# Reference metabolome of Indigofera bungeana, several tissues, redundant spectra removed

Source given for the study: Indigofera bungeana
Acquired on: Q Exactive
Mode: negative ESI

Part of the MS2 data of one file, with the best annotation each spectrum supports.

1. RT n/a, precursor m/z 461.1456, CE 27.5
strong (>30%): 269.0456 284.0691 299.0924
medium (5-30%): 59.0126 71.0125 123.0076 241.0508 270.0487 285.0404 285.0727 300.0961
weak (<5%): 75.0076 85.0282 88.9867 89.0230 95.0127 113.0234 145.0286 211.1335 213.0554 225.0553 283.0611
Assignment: Likely formula C23H26O10 ([M-H]-, ion C23H25O10-).
Peaks: m/z 299.0924 C17H15O5- | m/z 285.0404 C15H9O6- | m/z 284.0691 C16H12O5-• | m/z 269.0456 C15H9O5- | m/z 241.0508 C14H9O4- | m/z 211.1335 C12H19O3-
Possible structures for C23H26O10 [M-H]- (probability): Andrographidin A, COc1cc(OC2OC(CO)C(O)C(O)C2O)c2c(c1OC)OC(c1ccccc1)CC2=O (6%) | Methylnissolin-3-O-glucoside, COc1ccc2c(c1OC)OC1c3ccc(OC4OC(CO)C(O)C(O)C4O)cc3OCC21 (6%) | something else (88%)

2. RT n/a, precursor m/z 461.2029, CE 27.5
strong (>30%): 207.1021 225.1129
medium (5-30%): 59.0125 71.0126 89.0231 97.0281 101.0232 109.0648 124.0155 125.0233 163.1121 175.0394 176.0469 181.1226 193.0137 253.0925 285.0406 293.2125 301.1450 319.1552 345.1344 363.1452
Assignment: Likely formula C21H34O11 ([M-H]-, ion C21H33O11-).
Peaks: m/z 363.1452 C19H23O7- loss of C2H10O4 | m/z 345.1344 C19H21O6- | m/z 319.1552 C18H23O5- | m/z 301.1450 C18H21O4- | m/z 293.2125 C18H29O3- | m/z 253.0925 C9H17O8- | m/z 225.1129 C12H17O4- | m/z 207.1021 C12H15O3- | m/z 193.0137 C9H5O5- | m/z 181.1226 C11H17O2- | m/z 175.0394 C10H7O3- | m/z 163.1121 C11H15O-

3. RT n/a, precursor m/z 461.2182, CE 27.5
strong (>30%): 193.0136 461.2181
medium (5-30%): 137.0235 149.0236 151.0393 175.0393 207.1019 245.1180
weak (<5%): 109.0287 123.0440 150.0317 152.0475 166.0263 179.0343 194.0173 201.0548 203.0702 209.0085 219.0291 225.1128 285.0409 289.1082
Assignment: Likely formula C25H34O8 ([M-H]-, ion C25H33O8-).
Peaks: m/z 461.2181 C25H33O8- (precursor) | m/z 289.1082 C16H17O5- | m/z 245.1180 C15H17O3- | m/z 225.1128 C12H17O4- | m/z 219.0291 C11H7O5- | m/z 209.0085 C9H5O6- | m/z 207.1019 C12H15O3- | m/z 193.0136 C9H5O5- | m/z 179.0343 C9H7O4- | m/z 175.0393 C10H7O3- | m/z 151.0393 C8H7O3- | m/z 149.0236 C8H5O3- | m/z 137.0235 C7H5O3- | m/z 109.0287 C6H5O2-

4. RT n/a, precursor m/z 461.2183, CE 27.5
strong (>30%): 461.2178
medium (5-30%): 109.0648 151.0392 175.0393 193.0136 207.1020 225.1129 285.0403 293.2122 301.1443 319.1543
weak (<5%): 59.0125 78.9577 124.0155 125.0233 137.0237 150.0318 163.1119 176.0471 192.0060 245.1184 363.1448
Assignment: Likely formula C25H34O8 ([M-H]-, ion C25H33O8-).
Peaks: m/z 461.2178 C25H33O8- (precursor) | m/z 363.1448 C19H23O7- loss of C6H10O | m/z 319.1543 C18H23O5- | m/z 301.1443 C18H21O4- | m/z 293.2122 C18H29O3- | m/z 245.1184 C15H17O3- | m/z 225.1129 C12H17O4- | m/z 207.1020 C12H15O3- | m/z 193.0136 C9H5O5- | m/z 176.0471 C10H8O3-• | m/z 175.0393 C10H7O3- | m/z 151.0392 C8H7O3- | m/z 150.0318 C8H6O3-• | m/z 137.0237 C7H5O3-

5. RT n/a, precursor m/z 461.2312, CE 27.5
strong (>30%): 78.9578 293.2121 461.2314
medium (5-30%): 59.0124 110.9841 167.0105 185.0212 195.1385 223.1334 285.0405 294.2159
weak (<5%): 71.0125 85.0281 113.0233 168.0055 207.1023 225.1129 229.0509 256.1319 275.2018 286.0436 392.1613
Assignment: The ion is C22H38O8P-.
Peaks: m/z 461.2314 C22H38O8P- (precursor) | m/z 293.2121 C18H29O3- | m/z 275.2018 C18H27O2- | m/z 223.1334 C13H19O3- | m/z 195.1385 C12H19O2- | m/z 185.0212 C4H10O6P-

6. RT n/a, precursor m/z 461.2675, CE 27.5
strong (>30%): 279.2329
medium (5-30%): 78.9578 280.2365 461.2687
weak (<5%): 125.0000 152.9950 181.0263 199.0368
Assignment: Likely formula C23H43O7P ([M-H]-, ion C23H42O7P-). Class: Glycerophospholipids.
Peaks: m/z 461.2687 C23H42O7P- (precursor) | m/z 279.2329 C18H31O2-
Possible structures for C23H43O7P [M-H]- (probability): CCCCCC=CCC=CCCCCCCCC(=O)OCC(O)COP(=O)(O)OCC (50%) | CCCCCC=CCC=CCCCCCCCC(=O)OC(CO)COP(=O)(O)OCC (in silico) (4%) | something else (46%)

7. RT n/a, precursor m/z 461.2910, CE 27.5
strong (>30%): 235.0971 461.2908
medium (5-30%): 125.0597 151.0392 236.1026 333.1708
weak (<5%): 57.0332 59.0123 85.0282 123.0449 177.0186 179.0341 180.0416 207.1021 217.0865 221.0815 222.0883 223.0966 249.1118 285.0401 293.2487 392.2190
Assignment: Likely formula C27H42O6 ([M-H]-, ion C27H41O6-).
Peaks: m/z 461.2908 C27H41O6- (precursor) | m/z 333.1708 C19H25O5- | m/z 293.2487 C19H33O2- | m/z 235.0971 C13H15O4- | m/z 221.0815 C12H13O4- | m/z 151.0392 C8H7O3-
Possible structures for C27H42O6 [M-H]- (probability): CCC(C)C(=O)C1=C(O)C(CC2C(C(C)(C)O)CCC2(C)O)=C(O)C(C)(CC=C(C)C)C1=O (in silico) (12%) | CC(C)=CCC1(C)C(=O)C(C(=O)CC(C)C)=C(O)C(CC2C(C(C)(C)O)CCC2(C)O)=C1O (in silico) (3%) | CCC(C)C(=O)C1=C(O)C(C)=C2OC(C(C)(O)CCCC(C)(C)O)CC2(CC=C(C)C)C1=O (in silico) (3%) | something else (82%)

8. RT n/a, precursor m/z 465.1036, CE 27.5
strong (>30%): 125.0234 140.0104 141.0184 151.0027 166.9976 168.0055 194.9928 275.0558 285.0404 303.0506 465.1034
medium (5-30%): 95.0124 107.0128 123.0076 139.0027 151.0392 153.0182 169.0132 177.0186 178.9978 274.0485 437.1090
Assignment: Likely formula C21H22O12 ([M-H]-, ion C21H21O12-).
Peaks: m/z 465.1034 C21H21O12- (precursor) | m/z 437.1090 C20H21O11- loss of CO | m/z 303.0506 C15H11O7- | m/z 285.0404 C15H9O6- | m/z 275.0558 C14H11O6- | m/z 274.0485 C14H10O6-• | m/z 177.0186 C9H5O4- | m/z 168.0055 C7H4O5-• | m/z 151.0392 C8H7O3- | m/z 141.0184 C6H5O4-

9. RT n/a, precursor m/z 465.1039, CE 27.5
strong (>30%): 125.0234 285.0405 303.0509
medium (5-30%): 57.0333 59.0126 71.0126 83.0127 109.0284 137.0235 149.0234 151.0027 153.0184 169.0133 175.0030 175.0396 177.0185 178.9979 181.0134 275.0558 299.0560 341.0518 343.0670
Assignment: Putatively Taxifolin 7-glucoside (C21H22O12, [M-H]-): Oc1cc(OC2OC(CO)C(O)C(O)C2O)cc2c1C(=O)C(O)C(c1ccc(O)c(O)c1)O2 A positional isomer or stereoisomer could give the same spectrum.
Peaks: m/z 343.0670 C14H15O10- | m/z 341.0518 C14H13O10- | m/z 303.0509 C15H11O7- | m/z 299.0560 C16H11O6- | m/z 285.0405 C15H9O6- | m/z 275.0558 C14H11O6- | m/z 181.0134 C8H5O5- | m/z 177.0185 C9H5O4- | m/z 175.0396 C10H7O3- | m/z 137.0235 C7H5O3-

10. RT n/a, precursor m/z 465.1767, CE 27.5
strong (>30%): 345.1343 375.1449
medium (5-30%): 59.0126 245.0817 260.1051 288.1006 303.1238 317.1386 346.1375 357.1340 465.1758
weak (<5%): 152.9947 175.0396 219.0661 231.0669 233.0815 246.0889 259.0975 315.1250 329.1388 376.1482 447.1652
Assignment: Likely formula C23H30O10 ([M-H]-, ion C23H29O10-).
Peaks: m/z 465.1758 C23H29O10- (precursor) | m/z 375.1449 C20H23O7- loss of C3H6O3 | m/z 357.1340 C20H21O6- | m/z 345.1343 C19H21O6- | m/z 317.1386 C18H21O5- | m/z 303.1238 C17H19O5- | m/z 288.1006 C16H16O5-• | m/z 245.0817 C14H13O4- | m/z 219.0661 C12H11O4- | m/z 175.0396 C10H7O3-

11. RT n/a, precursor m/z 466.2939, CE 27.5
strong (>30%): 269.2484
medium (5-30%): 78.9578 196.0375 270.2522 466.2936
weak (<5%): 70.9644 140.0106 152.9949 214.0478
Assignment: Level 3: LPE 17:0 | C22H46NO7P | [M-H]-.
Peaks: m/z 466.2936 C22H45NO7P- (precursor) | m/z 269.2484 C17H33O2- | m/z 196.0375 C5H11NO5P-

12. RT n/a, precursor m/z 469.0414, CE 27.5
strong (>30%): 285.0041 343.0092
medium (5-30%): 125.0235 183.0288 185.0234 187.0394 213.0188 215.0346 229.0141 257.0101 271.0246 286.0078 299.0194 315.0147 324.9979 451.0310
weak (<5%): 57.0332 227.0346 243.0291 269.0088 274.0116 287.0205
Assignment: Likely formula C22H14O12 ([M-H]-, ion C22H13O12-).
Peaks: m/z 243.0291 C13H7O5- | m/z 215.0346 C12H7O4- | m/z 187.0394 C11H7O3-

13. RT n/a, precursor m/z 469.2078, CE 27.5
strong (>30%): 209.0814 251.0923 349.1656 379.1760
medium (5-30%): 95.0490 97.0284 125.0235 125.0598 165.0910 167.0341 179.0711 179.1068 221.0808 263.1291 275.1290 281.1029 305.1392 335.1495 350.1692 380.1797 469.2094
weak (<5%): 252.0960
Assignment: Likely formula C23H34O10 ([M-H]-, ion C23H33O10-).
Peaks: m/z 469.2094 C23H33O10- (precursor) | m/z 379.1760 C20H27O7- loss of C3H6O3 | m/z 349.1656 C19H25O6- | m/z 335.1495 C18H23O6- | m/z 305.1392 C17H21O5- | m/z 281.1029 C14H17O6- | m/z 275.1290 C16H19O4- | m/z 263.1291 C15H19O4- | m/z 251.0923 C13H15O5- | m/z 209.0814 C11H13O4- | m/z 179.0711 C10H11O3- | m/z 167.0341 C8H7O4- | m/z 125.0235 C6H5O3-

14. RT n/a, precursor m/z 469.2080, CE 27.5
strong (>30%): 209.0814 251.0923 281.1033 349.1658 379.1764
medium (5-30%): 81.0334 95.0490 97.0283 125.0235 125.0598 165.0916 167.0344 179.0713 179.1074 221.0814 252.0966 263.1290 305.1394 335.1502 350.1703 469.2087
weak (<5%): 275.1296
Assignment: Likely formula C23H34O10 ([M-H]-, ion C23H33O10-).
Peaks: m/z 469.2087 C23H33O10- (precursor) | m/z 379.1764 C20H27O7- loss of C3H6O3 | m/z 349.1658 C19H25O6- | m/z 335.1502 C18H23O6- | m/z 305.1394 C17H21O5- | m/z 281.1033 C14H17O6- | m/z 275.1296 C16H19O4- | m/z 263.1290 C15H19O4- | m/z 251.0923 C13H15O5- | m/z 221.0814 C12H13O4- | m/z 209.0814 C11H13O4- | m/z 179.1074 C11H15O2- | m/z 179.0713 C10H11O3- | m/z 167.0344 C8H7O4- | m/z 165.0916 C10H13O2- | m/z 125.0235 C6H5O3-

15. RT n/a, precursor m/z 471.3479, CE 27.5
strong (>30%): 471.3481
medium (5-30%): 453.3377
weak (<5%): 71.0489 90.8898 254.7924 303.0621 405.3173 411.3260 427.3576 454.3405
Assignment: The ion is C30H47O4-.
Peaks: m/z 471.3481 C30H47O4- (precursor) | m/z 453.3377 C30H45O3- loss of H2O | m/z 427.3576 C29H47O2- loss of CO2 | m/z 411.3260 C28H43O2- loss of C2H4O2 | m/z 405.3173 C29H41O- loss of CH6O3

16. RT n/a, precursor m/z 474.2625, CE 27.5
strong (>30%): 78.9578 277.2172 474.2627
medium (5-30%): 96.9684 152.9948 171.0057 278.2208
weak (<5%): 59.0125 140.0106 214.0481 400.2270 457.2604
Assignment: LPE 18:3, C23H42NO7P, [M-H]-; lysophosphatidylethanolamine by its class-specific fragments.
Peaks: m/z 474.2627 C23H41NO7P- (precursor) | m/z 277.2172 C18H29O2- | m/z 171.0057 C3H8O6P-

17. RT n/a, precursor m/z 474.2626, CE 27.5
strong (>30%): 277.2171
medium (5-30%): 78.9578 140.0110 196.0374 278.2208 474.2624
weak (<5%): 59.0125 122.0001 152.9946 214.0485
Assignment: lysophosphatidylethanolamine; LPE 18:3; C23H42NO7P; [M-H]-.
Peaks: m/z 474.2624 C23H41NO7P- (precursor) | m/z 277.2171 C18H29O2- | m/z 196.0374 C5H11NO5P- | m/z 140.0110 C2H7NO4P-

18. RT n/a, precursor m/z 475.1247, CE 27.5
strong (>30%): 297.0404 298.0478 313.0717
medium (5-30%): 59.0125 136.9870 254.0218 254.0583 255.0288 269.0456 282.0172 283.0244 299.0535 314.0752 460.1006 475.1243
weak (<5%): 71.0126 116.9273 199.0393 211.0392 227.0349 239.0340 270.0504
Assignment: Likely formula C23H24O11 ([M-H]-, ion C23H23O11-). Class: Flavonoids.
Peaks: m/z 475.1243 C23H23O11- (precursor) | m/z 460.1006 C22H20O11-• | m/z 313.0717 C17H13O6- | m/z 298.0478 C16H10O6-• | m/z 297.0404 C16H9O6- | m/z 269.0456 C15H9O5- | m/z 227.0349 C13H7O4- | m/z 199.0393 C12H7O3-

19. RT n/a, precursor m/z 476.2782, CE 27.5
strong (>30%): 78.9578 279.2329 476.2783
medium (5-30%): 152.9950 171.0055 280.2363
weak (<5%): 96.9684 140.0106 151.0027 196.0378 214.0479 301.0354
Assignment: LPE 18:2, C23H44NO7P, [M-H]-; lysophosphatidylethanolamine by its class-specific fragments.
Peaks: m/z 476.2783 C23H43NO7P- (precursor) | m/z 279.2329 C18H31O2- | m/z 152.9950 C3H6O5P-

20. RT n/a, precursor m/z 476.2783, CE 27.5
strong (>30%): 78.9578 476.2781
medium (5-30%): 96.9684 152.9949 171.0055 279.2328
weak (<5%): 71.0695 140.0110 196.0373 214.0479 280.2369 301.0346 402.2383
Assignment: Level 3: LPE 18:2 | C23H44NO7P | [M-H]-.
Peaks: m/z 476.2781 C23H43NO7P- (precursor) | m/z 279.2328 C18H31O2- | m/z 171.0055 C3H8O6P-

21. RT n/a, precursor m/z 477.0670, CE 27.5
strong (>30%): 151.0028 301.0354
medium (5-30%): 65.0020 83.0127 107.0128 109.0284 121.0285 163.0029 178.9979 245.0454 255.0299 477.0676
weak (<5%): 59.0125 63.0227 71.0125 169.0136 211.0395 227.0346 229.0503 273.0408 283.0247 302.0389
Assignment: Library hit: Quercetin-3-O-glucuronide; C21H18O13; [M-H]-; O=C(O)C1OC(Oc2c(-c3ccc(O)c(O)c3)oc3cc(O)cc(O)c3c2=O)C(O)C(O)C1O. No standard was run, so an isomer is possible.
Peaks: m/z 477.0676 C21H17O13- (precursor) | m/z 301.0354 C15H9O7- | m/z 273.0408 C14H9O6- | m/z 245.0454 C13H9O5- | m/z 229.0503 C13H9O4- | m/z 227.0346 C13H7O4- | m/z 211.0395 C13H7O3- | m/z 169.0136 C7H5O5-

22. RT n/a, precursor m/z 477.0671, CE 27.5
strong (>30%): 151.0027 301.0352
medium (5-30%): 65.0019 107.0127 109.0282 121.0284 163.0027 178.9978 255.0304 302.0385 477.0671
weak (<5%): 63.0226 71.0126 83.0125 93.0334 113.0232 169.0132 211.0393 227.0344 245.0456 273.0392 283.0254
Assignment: [M-H]- of Quercetin-3-O-glucuronide (C21H18O13); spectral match. O=C(O)C1OC(Oc2c(-c3ccc(O)c(O)c3)oc3cc(O)cc(O)c3c2=O)C(O)C(O)C1O Regioisomers cannot be ruled out by MS2.
Peaks: m/z 477.0671 C21H17O13- (precursor) | m/z 301.0352 C15H9O7- | m/z 245.0456 C13H9O5- | m/z 227.0344 C13H7O4- | m/z 211.0393 C13H7O3-

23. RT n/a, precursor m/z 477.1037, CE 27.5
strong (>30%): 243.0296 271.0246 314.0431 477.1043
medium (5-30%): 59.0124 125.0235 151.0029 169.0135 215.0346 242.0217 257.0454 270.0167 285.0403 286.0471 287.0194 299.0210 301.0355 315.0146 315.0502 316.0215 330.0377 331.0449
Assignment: [M-H]- of C22H22O12. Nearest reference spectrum Isorhamnetin-3-O-glucoside, COc1cc(-c2oc3cc(O)cc(O)c3c(=O)c2OC2OC(CO)C(O)C(O)C2O)ccc1O; the fit is partial, so an isomer is as likely.
Peaks: m/z 477.1043 C22H21O12- (precursor) | m/z 315.0502 C16H11O7- | m/z 314.0431 C16H10O7-• | m/z 285.0403 C15H9O6- | m/z 257.0454 C14H9O5- | m/z 243.0296 C13H7O5- | m/z 215.0346 C12H7O4-

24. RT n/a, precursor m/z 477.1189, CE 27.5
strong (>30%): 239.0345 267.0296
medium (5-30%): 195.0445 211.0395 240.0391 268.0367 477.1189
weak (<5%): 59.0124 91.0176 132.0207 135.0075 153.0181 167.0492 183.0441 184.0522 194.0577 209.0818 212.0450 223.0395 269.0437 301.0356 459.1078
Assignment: Likely formula C26H22O9 ([M-H]-, ion C26H21O9-).
Peaks: m/z 477.1189 C26H21O9- (precursor) | m/z 211.0395 C13H7O3- | m/z 195.0445 C13H7O2-

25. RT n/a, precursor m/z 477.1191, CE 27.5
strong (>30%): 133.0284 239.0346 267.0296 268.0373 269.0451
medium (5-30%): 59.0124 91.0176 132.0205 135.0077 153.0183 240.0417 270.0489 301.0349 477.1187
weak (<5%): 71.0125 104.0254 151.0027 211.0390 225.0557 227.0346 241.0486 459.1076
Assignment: Likely formula C26H22O9 ([M-H]-, ion C26H21O9-).
Peaks: m/z 477.1187 C26H21O9- (precursor) | m/z 301.0349 C15H9O7- | m/z 269.0451 C15H9O5- | m/z 268.0373 C15H8O5-•
